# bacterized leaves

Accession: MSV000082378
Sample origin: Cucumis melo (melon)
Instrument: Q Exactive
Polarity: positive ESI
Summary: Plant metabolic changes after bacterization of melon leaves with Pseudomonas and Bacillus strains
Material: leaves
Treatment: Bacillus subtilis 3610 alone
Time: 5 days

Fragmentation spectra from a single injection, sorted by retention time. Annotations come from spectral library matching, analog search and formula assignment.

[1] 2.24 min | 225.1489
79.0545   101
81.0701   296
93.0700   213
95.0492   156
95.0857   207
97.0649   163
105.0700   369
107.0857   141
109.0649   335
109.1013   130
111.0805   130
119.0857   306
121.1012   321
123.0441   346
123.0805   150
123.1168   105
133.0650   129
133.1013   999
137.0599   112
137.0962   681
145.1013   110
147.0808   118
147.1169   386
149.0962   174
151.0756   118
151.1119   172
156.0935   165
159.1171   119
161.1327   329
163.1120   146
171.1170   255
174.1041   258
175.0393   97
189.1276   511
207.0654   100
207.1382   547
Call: The ion is C13H21O3+. Confidence 1.00.
Peaks: m/z 207.1382 C13H19O2+ | m/z 189.1276 C13H17O+ | m/z 174.1041 C12H14O+• | m/z 171.1170 C13H15+ | m/z 163.1120 C11H15O+ | m/z 161.1327 C12H17+ | m/z 159.1171 C12H15+ | m/z 156.0935 C12H12+• | m/z 151.1119 C10H15O+ | m/z 151.0756 C9H11O2+ | m/z 149.0962 C10H13O+ | m/z 147.1169 C11H15+ | m/z 147.0808 C10H11O+ | m/z 145.1013 C11H13+ | m/z 137.0962 C9H13O+ | m/z 137.0599 C8H9O2+ | m/z 133.1013 C10H13+ | m/z 123.1168 C9H15+ | m/z 123.0805 C8H11O+ | m/z 123.0441 C7H7O2+ | m/z 121.1012 C9H13+ | m/z 119.0857 C9H11+ | m/z 111.0805 C7H11O+ | m/z 109.1013 C8H13+ | m/z 109.0649 C7H9O+ | m/z 107.0857 C8H11+ | m/z 105.0700 C8H9+ | m/z 97.0649 C6H9O+ | m/z 95.0857 C7H11+ | m/z 95.0492 C6H7O+ | m/z 93.0700 C7H9+ | m/z 81.0701 C6H9+ | m/z 79.0545 C6H7+

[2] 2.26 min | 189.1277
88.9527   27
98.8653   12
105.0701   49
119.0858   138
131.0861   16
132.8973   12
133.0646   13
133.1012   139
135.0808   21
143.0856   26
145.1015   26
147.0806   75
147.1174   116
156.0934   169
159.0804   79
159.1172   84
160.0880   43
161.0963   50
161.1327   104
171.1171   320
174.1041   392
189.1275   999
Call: The ion is C13H17O+. Confidence 1.00.
Peaks: m/z 189.1275 C13H17O+ precursor | m/z 174.1041 C12H14O+• | m/z 171.1171 C13H15+ | m/z 161.1327 C12H17+ | m/z 161.0963 C11H13O+ | m/z 160.0880 C11H12O+• | m/z 159.1172 C12H15+ | m/z 159.0804 C11H11O+ | m/z 156.0934 C12H12+• | m/z 147.1174 C11H15+ | m/z 147.0806 C10H11O+ | m/z 145.1015 C11H13+ | m/z 143.0856 C11H11+ | m/z 135.0808 C9H11O+ | m/z 133.1012 C10H13+ | m/z 131.0861 C10H11+ | m/z 119.0858 C9H11+ | m/z 105.0701 C8H9+

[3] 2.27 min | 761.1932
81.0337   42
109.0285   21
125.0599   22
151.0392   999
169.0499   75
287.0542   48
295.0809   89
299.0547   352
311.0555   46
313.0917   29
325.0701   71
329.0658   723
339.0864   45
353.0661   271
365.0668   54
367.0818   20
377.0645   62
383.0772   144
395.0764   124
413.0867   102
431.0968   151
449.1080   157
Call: Likely formula C35H36O19 ([M+H]+, ion C35H37O19+). Class: Flavonoids. Confidence 1.00.
Peaks: m/z 449.1080 C21H21O11+ | m/z 431.0968 C21H19O10+ | m/z 413.0867 C21H17O9+ | m/z 395.0764 C21H15O8+ | m/z 383.0772 C20H15O8+ | m/z 377.0645 C21H13O7+ | m/z 365.0668 C20H13O7+ | m/z 353.0661 C19H13O7+ | m/z 339.0864 C19H15O6+ | m/z 329.0658 C17H13O7+ | m/z 325.0701 C18H13O6+ | m/z 311.0555 C17H11O6+ | m/z 299.0547 C16H11O6+ | m/z 295.0809 C14H15O7+ | m/z 287.0542 C15H11O6+ | m/z 169.0499 C8H9O4+ | m/z 151.0392 C8H7O3+ | m/z 81.0337 C5H5O+
Ranked candidates for C35H36O19 [M+H]+: COc1cc(C(=O)OCC2OC(OC3C(c4c(O)cc5oc(-c6ccc(O)c(O)c6)cc(=O)c5c4O)OC(CO)C(O)C3O)C(O)C(O)C2O)ccc1O (in silico) 0.16 | COc1cc(C(=O)OCC2OC(Oc3cc4oc(-c5ccc(O)c(O)c5)cc(=O)c4c(O)c3C3OC(CO)C(O)C(O)C3O)C(O)C(O)C2O)ccc1O (in silico) 0.06 | something else 0.78

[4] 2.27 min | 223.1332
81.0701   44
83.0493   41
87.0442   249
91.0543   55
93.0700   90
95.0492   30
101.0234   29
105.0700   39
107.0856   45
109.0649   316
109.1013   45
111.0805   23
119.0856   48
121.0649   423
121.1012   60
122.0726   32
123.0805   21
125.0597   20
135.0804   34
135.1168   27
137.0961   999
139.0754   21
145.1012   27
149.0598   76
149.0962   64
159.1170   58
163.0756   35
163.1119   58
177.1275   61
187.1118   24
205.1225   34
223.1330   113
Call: The ion is C13H19O3+. Confidence 1.00.
Peaks: m/z 223.1330 C13H19O3+ precursor | m/z 177.1275 C12H17O+ | m/z 163.1119 C11H15O+ | m/z 159.1170 C12H15+ | m/z 149.0962 C10H13O+ | m/z 149.0598 C9H9O2+ | m/z 137.0961 C9H13O+ | m/z 121.1012 C9H13+ | m/z 121.0649 C8H9O+ | m/z 119.0856 C9H11+ | m/z 109.1013 C8H13+ | m/z 109.0649 C7H9O+ | m/z 107.0856 C8H11+ | m/z 93.0700 C7H9+ | m/z 91.0543 C7H7+ | m/z 87.0442 C4H7O2+ | m/z 83.0493 C5H7O+ | m/z 81.0701 C6H9+

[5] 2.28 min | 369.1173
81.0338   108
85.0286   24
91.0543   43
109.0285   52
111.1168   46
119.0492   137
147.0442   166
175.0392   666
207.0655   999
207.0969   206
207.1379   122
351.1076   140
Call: The ion is C17H21O9+. Class: Cinnamic acids and derivatives. Confidence 1.00.
Peaks: m/z 351.1076 C17H19O8+ | m/z 207.1379 C13H19O2+ | m/z 207.0655 C11H11O4+ | m/z 175.0392 C10H7O3+ | m/z 147.0442 C9H7O2+ | m/z 119.0492 C8H7O+ | m/z 111.1168 C8H15+ | m/z 109.0285 C6H5O2+ | m/z 91.0543 C7H7+ | m/z 81.0338 C5H5O+

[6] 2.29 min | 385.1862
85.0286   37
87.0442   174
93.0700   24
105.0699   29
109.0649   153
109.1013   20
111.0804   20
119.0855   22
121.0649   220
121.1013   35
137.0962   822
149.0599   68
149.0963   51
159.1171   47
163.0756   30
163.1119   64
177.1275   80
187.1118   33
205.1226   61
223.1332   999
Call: Likely formula C19H28O8 ([M+H]+, ion C19H29O8+). Confidence 0.98.
Peaks: m/z 223.1332 C13H19O3+ | m/z 205.1226 C13H17O2+ | m/z 177.1275 C12H17O+ | m/z 163.1119 C11H15O+ | m/z 159.1171 C12H15+ | m/z 149.0963 C10H13O+ | m/z 149.0599 C9H9O2+ | m/z 137.0962 C9H13O+ | m/z 121.0649 C8H9O+ | m/z 109.0649 C7H9O+ | m/z 87.0442 C4H7O2+
Ranked candidates for C19H28O8 [M+H]+: CC1=CC(=O)CC(C)(C)C1C=CC(=O)COC1OC(CO)C(O)C(O)C1O (in silico) 0.10 | Excoecarioside B, CC1C=CC2(O1)C(COC1OC(CO)C(O)C(O)C1O)=CC(=O)CC2(C)C 0.07 | something else 0.83

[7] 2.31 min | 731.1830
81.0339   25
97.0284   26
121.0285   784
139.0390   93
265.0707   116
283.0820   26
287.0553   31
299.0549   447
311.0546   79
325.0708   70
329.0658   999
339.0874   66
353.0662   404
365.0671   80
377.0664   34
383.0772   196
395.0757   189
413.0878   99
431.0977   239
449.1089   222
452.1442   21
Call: Likely formula C34H34O18 ([M+H]+, ion C34H35O18+). Confidence 1.00.
Peaks: m/z 449.1089 C21H21O11+ | m/z 431.0977 C21H19O10+ | m/z 413.0878 C21H17O9+ | m/z 395.0757 C21H15O8+ | m/z 383.0772 C20H15O8+ | m/z 365.0671 C20H13O7+ | m/z 353.0662 C19H13O7+ | m/z 339.0874 C19H15O6+ | m/z 329.0658 C17H13O7+ | m/z 325.0708 C18H13O6+ | m/z 311.0546 C17H11O6+ | m/z 299.0549 C16H11O6+ | m/z 265.0707 C13H13O6+ | m/z 139.0390 C7H7O3+ | m/z 121.0285 C7H5O2+

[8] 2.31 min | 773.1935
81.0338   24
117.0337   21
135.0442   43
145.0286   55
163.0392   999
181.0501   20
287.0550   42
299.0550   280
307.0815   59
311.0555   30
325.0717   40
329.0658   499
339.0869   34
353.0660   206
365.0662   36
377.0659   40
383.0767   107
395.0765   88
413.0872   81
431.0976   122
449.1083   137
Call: Likely formula C36H36O19 ([M+H]+, ion C36H37O19+). Class: Flavonoids. Confidence 1.00.
Peaks: m/z 449.1083 C21H21O11+ | m/z 431.0976 C21H19O10+ | m/z 413.0872 C21H17O9+ | m/z 395.0765 C21H15O8+ | m/z 383.0767 C20H15O8+ | m/z 377.0659 C21H13O7+ | m/z 353.0660 C19H13O7+ | m/z 329.0658 C17H13O7+ | m/z 307.0815 C15H15O7+ | m/z 299.0550 C16H11O6+ | m/z 287.0550 C15H11O6+ | m/z 163.0392 C9H7O3+ | m/z 145.0286 C9H5O2+ | m/z 135.0442 C8H7O2+
Ranked candidates for C36H36O19 [M+H]+: O=C(C=Cc1ccc(O)c(O)c1)OCC1OC(OC2C(c3c(O)cc4oc(-c5ccc(O)c(O)c5)cc(=O)c4c3O)OC(CO)C(O)C2O)C(O)C(O)C1O (in silico) 0.14 | O=C(C=Cc1ccc(O)c(O)c1)OCC1OC(Oc2cc3oc(-c4ccc(O)c(O)c4)cc(=O)c3c(O)c2C2OC(CO)C(O)C(O)C2O)C(O)C(O)C1O (in silico) 0.06 | something else 0.80

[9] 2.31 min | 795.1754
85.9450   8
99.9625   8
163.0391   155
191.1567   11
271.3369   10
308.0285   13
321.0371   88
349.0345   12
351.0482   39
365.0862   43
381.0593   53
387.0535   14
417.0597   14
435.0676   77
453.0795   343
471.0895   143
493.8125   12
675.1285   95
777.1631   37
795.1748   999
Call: Likely formula C36H36O19 ([M+Na]+, ion C36H36NaO19+). Confidence 0.99.
Peaks: m/z 795.1748 C36H36NaO19+ precursor | m/z 777.1631 C36H34NaO18+ | m/z 471.0895 C21H20NaO11+ | m/z 453.0795 C21H18NaO10+ | m/z 435.0676 C21H16NaO9+ | m/z 387.0535 C13H16NaO12+ | m/z 381.0593 C18H14NaO8+ | m/z 351.0482 C17H12NaO7+ | m/z 321.0371 C16H10NaO6+ | m/z 163.0391 C9H7O3+
Ranked candidates for C36H36O19 [M+Na]+: O=C(C=Cc1ccc(O)c(O)c1)OCC1OC(OC2C(c3c(O)cc4oc(-c5ccc(O)c(O)c5)cc(=O)c4c3O)OC(CO)C(O)C2O)C(O)C(O)C1O (in silico) 0.18 | O=C(C=Cc1ccc(O)c(O)c1)OCC1OC(Oc2cc3oc(-c4ccc(O)c(O)c4)cc(=O)c3c(O)c2C2OC(CO)C(O)C(O)C2O)C(O)C(O)C1O (in silico) 0.03 | something else 0.79

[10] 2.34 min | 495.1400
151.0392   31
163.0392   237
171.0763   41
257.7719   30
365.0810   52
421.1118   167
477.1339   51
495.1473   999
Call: No confident match or formula.

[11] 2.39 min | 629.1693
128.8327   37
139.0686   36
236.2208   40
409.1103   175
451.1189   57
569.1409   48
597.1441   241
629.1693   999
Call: Unknown.

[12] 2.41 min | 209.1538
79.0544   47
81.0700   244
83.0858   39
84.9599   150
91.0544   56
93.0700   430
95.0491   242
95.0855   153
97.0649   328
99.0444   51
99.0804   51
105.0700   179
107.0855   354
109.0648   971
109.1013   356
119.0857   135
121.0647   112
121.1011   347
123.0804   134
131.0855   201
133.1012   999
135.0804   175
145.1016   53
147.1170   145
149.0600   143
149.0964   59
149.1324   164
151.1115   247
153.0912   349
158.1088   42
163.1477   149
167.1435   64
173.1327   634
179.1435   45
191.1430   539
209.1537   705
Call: The ion is C13H21O2+. Confidence 1.00.
Peaks: m/z 209.1537 C13H21O2+ precursor | m/z 191.1430 C13H19O+ | m/z 179.1435 C12H19O+ | m/z 173.1327 C13H17+ | m/z 167.1435 C11H19O+ | m/z 163.1477 C12H19+ | m/z 153.0912 C9H13O2+ | m/z 151.1115 C10H15O+ | m/z 149.1324 C11H17+ | m/z 149.0964 C10H13O+ | m/z 147.1170 C11H15+ | m/z 145.1016 C11H13+ | m/z 135.0804 C9H11O+ | m/z 133.1012 C10H13+ | m/z 131.0855 C10H11+ | m/z 123.0804 C8H11O+ | m/z 121.1011 C9H13+ | m/z 121.0647 C8H9O+ | m/z 119.0857 C9H11+ | m/z 109.1013 C8H13+ | m/z 109.0648 C7H9O+ | m/z 107.0855 C8H11+ | m/z 105.0700 C8H9+ | m/z 99.0804 C6H11O+ | m/z 99.0444 C5H7O2+ | m/z 97.0649 C6H9O+ | m/z 95.0855 C7H11+ | m/z 95.0491 C6H7O+ | m/z 93.0700 C7H9+ | m/z 91.0544 C7H7+ | m/z 81.0700 C6H9+ | m/z 79.0544 C6H7+

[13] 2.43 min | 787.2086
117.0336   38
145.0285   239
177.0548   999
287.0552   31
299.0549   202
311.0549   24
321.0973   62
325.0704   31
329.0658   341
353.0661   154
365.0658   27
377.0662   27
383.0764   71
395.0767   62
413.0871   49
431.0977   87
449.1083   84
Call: [M+H]+ of C37H38O19: COc1cc(C=CC(=O)OCC2OC(OC3C(c4c(O)cc5oc(-c6ccc(O)c(O)c6)cc(=O)c5c4O)OC(CO)C(O)C3O)C(O)C(O)C2O)ccc1O, or an isomer much like it. Class: Flavonoids. Confidence 0.99.
Peaks: m/z 449.1083 C21H21O11+ | m/z 431.0977 C21H19O10+ | m/z 413.0871 C21H17O9+ | m/z 395.0767 C21H15O8+ | m/z 383.0764 C20H15O8+ | m/z 353.0661 C19H13O7+ | m/z 329.0658 C17H13O7+ | m/z 321.0973 C16H17O7+ | m/z 299.0549 C16H11O6+ | m/z 177.0548 C10H9O3+ | m/z 145.0285 C9H5O2+
Ranked candidates for C37H38O19 [M+H]+: COc1cc(C=CC(=O)OCC2OC(OC3C(c4c(O)cc5oc(-c6ccc(O)c(O)c6)cc(=O)c5c4O)OC(CO)C(O)C3O)C(O)C(O)C2O)ccc1O 0.19 | 7-O-(6-feruoylglucosyl)isoorientin, COc1cc(C=CC(=O)OCC2OC(Oc3cc4oc(-c5ccc(O)c(O)c5)cc(=O)c4c(O)c3C3OC(CO)C(O)C(O)C3O)C(O)C(O)C2O)ccc1O 0.08 | something else 0.73

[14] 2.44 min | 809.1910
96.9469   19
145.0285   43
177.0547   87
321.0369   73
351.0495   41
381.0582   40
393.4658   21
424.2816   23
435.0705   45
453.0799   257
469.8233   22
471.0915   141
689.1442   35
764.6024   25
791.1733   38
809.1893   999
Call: [M+Na]+ of C37H38O19: COc1cc(C=CC(=O)OCC2OC(OC3C(c4c(O)cc5oc(-c6ccc(O)c(O)c6)cc(=O)c5c4O)OC(CO)C(O)C3O)C(O)C(O)C2O)ccc1O, or an isomer much like it. Class: Flavonoids. Confidence 0.96.
Peaks: m/z 809.1893 C37H38NaO19+ precursor | m/z 453.0799 C21H18NaO10+ | m/z 381.0582 C18H14NaO8+ | m/z 351.0495 C19H11O7+ | m/z 321.0369 C16H10NaO6+ | m/z 177.0547 C10H9O3+ | m/z 145.0285 C9H5O2+
Ranked candidates for C37H38O19 [M+Na]+: COc1cc(C=CC(=O)OCC2OC(OC3C(c4c(O)cc5oc(-c6ccc(O)c(O)c6)cc(=O)c5c4O)OC(CO)C(O)C3O)C(O)C(O)C2O)ccc1O 0.24 | something else 0.76

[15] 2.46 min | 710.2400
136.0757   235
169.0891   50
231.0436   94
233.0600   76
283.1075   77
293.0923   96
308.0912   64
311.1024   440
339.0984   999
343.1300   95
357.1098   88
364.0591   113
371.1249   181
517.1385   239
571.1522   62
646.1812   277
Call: No confident match or formula.

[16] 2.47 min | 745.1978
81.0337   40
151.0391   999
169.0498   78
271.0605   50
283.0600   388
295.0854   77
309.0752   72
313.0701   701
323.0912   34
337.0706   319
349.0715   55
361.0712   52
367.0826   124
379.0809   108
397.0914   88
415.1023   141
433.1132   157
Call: Likely formula C35H36O18 ([M+H]+, ion C35H37O18+). Class: Flavonoids. Confidence 0.99.
Peaks: m/z 433.1132 C21H21O10+ | m/z 415.1023 C21H19O9+ | m/z 397.0914 C21H17O8+ | m/z 379.0809 C21H15O7+ | m/z 367.0826 C20H15O7+ | m/z 361.0712 C21H13O6+ | m/z 349.0715 C20H13O6+ | m/z 337.0706 C19H13O6+ | m/z 313.0701 C17H13O6+ | m/z 309.0752 C18H13O5+ | m/z 283.0600 C16H11O5+ | m/z 271.0605 C15H11O5+ | m/z 169.0498 C8H9O4+ | m/z 151.0391 C8H7O3+
Ranked candidates for C35H36O18 [M+H]+: COc1cc(C(=O)OCC2OC(OC3C(c4c(O)cc5oc(-c6ccc(O)cc6)cc(=O)c5c4O)OC(CO)C(O)C3O)C(O)C(O)C2O)ccc1O (in silico) 0.10 | something else 0.90

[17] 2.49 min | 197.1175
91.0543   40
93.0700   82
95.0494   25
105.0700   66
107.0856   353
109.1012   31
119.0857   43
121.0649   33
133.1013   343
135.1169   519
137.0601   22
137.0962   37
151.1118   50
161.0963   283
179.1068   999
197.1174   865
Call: [M+H]+ of Loliolide (C11H16O3); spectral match. CC1(C)CC(O)CC2(C)OC(=O)C=C12.
Peaks: m/z 197.1174 C11H17O3+ precursor | m/z 179.1068 C11H15O2+ | m/z 161.0963 C11H13O+ | m/z 151.1118 C10H15O+ | m/z 137.0962 C9H13O+ | m/z 137.0601 C8H9O2+ | m/z 135.1169 C10H15+ | m/z 133.1013 C10H13+ | m/z 121.0649 C8H9O+ | m/z 119.0857 C9H11+ | m/z 109.1012 C8H13+ | m/z 107.0856 C8H11+ | m/z 105.0700 C8H9+ | m/z 95.0494 C6H7O+ | m/z 93.0700 C7H9+ | m/z 91.0543 C7H7+

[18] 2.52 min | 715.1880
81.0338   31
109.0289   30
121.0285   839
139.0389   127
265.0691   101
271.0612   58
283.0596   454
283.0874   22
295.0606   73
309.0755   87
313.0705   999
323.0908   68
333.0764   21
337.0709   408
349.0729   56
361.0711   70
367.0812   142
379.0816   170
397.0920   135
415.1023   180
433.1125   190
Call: Likely formula C34H34O17 ([M+H]+, ion C34H35O17+). Class: Flavonoids. Confidence 0.99.
Peaks: m/z 433.1125 C21H21O10+ | m/z 415.1023 C21H19O9+ | m/z 397.0920 C21H17O8+ | m/z 379.0816 C21H15O7+ | m/z 367.0812 C20H15O7+ | m/z 361.0711 C21H13O6+ | m/z 337.0709 C19H13O6+ | m/z 323.0908 C19H15O5+ | m/z 313.0705 C17H13O6+ | m/z 309.0755 C18H13O5+ | m/z 295.0606 C17H11O5+ | m/z 283.0596 C16H11O5+ | m/z 271.0612 C15H11O5+ | m/z 139.0389 C7H7O3+ | m/z 121.0285 C7H5O2+
Ranked candidates for C34H34O17 [M+H]+: O=C(OCC1OC(OC2C(c3c(O)cc4oc(-c5ccc(O)cc5)cc(=O)c4c3O)OC(CO)C(O)C2O)C(O)C(O)C1O)c1ccc(O)cc1 (in silico) 0.15 | O=C(OCC1OC(Oc2cc3oc(-c4ccc(O)cc4)cc(=O)c3c(O)c2C2OC(CO)C(O)C(O)C2O)C(O)C(O)C1O)c1ccc(O)cc1 (in silico) 0.06 | something else 0.79
